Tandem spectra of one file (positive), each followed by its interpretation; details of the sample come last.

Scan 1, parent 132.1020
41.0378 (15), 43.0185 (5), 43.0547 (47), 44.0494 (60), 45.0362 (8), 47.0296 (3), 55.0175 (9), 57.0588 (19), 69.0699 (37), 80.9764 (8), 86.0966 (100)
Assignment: Level 3: C6H13NO2 | [M+H]+ | Leucine or isomer | C(N)(CC(C)C)C(=O)O The spectrum does not separate it from Norleucine (CCCCC(N)C(=O)O). Belongs to Carboxylic acids and derivatives. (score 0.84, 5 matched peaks). Retention time: 0.4 min.
Annotated peaks: 41.0378 C3H5+ (C3H9NO2 lost) | 43.0547 C3H7+ (C3H7NO2 lost) | 44.0494 C2H6N+ (C4H8O2 lost) | 69.0699 C5H9+ (CH5NO2 lost) | 86.0966 C5H12N+ (CH2O2 lost)

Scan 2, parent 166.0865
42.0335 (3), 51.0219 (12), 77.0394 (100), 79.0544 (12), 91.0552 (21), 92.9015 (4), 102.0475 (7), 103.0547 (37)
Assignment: Ion formula C9H12NO2+; adduct and structure open. Retention time: 0.5 min.
Annotated peaks: 51.0219 C4H3+ | 77.0394 C6H5+ (C3H7NO2 lost) | 79.0544 C6H7+ (C3H5NO2 lost) | 91.0552 C7H7+ (C2H5NO2 lost) | 103.0547 C8H7+ (CH5NO2 lost)

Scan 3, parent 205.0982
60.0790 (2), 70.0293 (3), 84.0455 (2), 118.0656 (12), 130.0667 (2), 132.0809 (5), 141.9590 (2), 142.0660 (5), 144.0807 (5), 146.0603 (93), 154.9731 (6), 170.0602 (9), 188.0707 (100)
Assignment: Level 2: Tryptophan | C11H12N2O2 | [M+H]+ | OC(=O)C(N)Cc1c[nH]c2ccccc12 Alternative with the same formula: O=C(O)CNCc1c[nH]c2ccccc12. Compound class: Indoles and derivatives. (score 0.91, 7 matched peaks). Retention time: 0.6 min.
Annotated peaks: 118.0656 C8H8N+ (C3H5NO2 lost) | 132.0809 C9H10N+ (C2H3NO2 lost) | 142.0660 C10H8N+ (CH5NO2 lost) | 144.0807 C10H10N+ (CH3NO2 lost) | 146.0603 C9H8NO+ (C2H5NO lost) | 170.0602 C11H8NO+ (H2O + NH3 lost) | 188.0707 C11H10NO2+ (NH3 lost)

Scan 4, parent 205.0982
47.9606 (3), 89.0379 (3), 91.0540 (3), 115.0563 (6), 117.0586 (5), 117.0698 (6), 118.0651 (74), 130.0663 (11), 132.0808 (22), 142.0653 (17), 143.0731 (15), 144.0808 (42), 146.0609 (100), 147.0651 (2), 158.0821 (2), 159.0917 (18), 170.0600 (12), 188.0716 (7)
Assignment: [M+H]+ of Tryptophan (C11H12N2O2); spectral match. NC(Cc1c[nH]c2ccccc12)C(=O)O. Belongs to Organoheterocyclic compounds > Indoles and derivatives. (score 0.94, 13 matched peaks). Retention time: 0.6 min.
Annotated peaks: 91.0540 C7H7+ | 117.0698 C9H9+ (C2H4N2O2 lost) | 118.0651 C8H8N+ from *c1c[nH]c2ccccc12 | 130.0663 C9H8N+ indolylmethyl (quinolinium) | 132.0808 C9H10N+ from *Cc1c[nH]c2ccccc12 | 142.0653 C10H8N+ (CH5NO2 lost) | 144.0808 C10H10N+ (CH3NO2 lost) | 146.0609 C9H8NO+ (C2H5NO lost) | 159.0917 C10H11N2+ tryptophan immonium | 170.0600 C11H8NO+ (H2O + NH3 lost) | 188.0716 C11H10NO2+ (NH3 lost)

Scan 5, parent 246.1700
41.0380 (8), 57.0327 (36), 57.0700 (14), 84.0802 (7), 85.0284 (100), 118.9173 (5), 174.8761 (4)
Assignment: Ion formula C12H24NO4+; adduct and structure open. Class: Fatty Acyls. Retention time: 0.8 min.
Annotated peaks: 41.0380 C3H5+ | 57.0327 C3H5O+ | 57.0700 C4H9+ | 84.0802 C5H10N+ | 85.0284 C4H5O2+

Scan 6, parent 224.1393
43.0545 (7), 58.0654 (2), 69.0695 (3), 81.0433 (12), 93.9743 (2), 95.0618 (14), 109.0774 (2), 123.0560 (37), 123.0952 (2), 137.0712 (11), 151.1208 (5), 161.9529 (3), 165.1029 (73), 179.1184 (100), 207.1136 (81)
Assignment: C11H18N3O2+; most likely C11H17N3O2 as [M+H]+. No structure assigned. Class: Diazines. Retention time: 1.1 min.
Annotated peaks: 43.0545 C3H7+ | 81.0433 C4H5N2+ | 95.0618 C5H7N2+ | 123.0560 C6H7N2O+ | 137.0712 C7H9N2O+ (C4H9NO lost) | 151.1208 C9H15N2+ (C2H3NO2 lost) | 165.1029 C9H13N2O+ (C2H5NO lost) | 179.1184 C10H15N2O+ (CH3NO lost) | 207.1136 C11H15N2O2+ (NH3 lost)
Candidates for C11H17N3O2 [M+H]+, with the chance of each: 3-[6-(2-methylpropyl)-2-oxo-1H-pyrazin-3-yl]propanamide, CC(C)Cc1cnc(CCC(N)=O)c(=O)[nH]1 0.46 | Aspergillusine A, CC(C)Cc1cc(=O)[nH]c(CCC(N)=O)n1 0.16 | not listed 0.38

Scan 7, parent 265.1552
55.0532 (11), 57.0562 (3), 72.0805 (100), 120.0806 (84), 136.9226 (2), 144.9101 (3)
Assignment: [M+H]+ of Valylphenylalanine (C14H20N2O3); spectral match. CC(C)C(N)C(=O)NC(Cc1ccccc1)C(=O)O. Class: Organic acids and derivatives > Carboxylic acids and derivatives. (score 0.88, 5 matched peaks). Retention time: 1.3 min.
Annotated peaks: 55.0532 C4H7+ | 72.0805 C4H10N+ valine immonium | 120.0806 C8H10N+ phenylalanine immonium

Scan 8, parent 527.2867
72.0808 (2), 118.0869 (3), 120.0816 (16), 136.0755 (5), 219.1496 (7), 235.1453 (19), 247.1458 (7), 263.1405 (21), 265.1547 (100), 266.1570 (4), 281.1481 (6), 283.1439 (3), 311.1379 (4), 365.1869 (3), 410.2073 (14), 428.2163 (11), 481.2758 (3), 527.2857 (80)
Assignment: C28H39N4O6+; most likely C28H38N4O6 as [M+H]+. No structure assigned. Retention time: 2.3 min.
Annotated peaks: 120.0816 C8H10N+ | 136.0755 C8H10NO+ | 219.1496 C13H19N2O+ | 265.1547 C14H21N2O3+ | 410.2073 C23H28N3O4+ | 428.2163 C23H30N3O5+ (C5H9NO lost) | 527.2857 C28H39N4O6+ precursor
Candidates for C28H38N4O6 [M+H]+, with the chance of each: CC(C)C(N)C(=O)NC(Cc1ccc(O)cc1)C(=O)NC(Cc1ccccc1)C(=O)NC(C(=O)O)C(C)C (in silico) 0.18 | not listed 0.82

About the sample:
Source: Penicillium phoeniceum
Instrument: 6545 Q-TOF LC/MS
Sample metadata: medium: CY30; genotype: wild type; strain: CBS 249.31; extract: diluted in acetonitrile; time: 11 days
Title: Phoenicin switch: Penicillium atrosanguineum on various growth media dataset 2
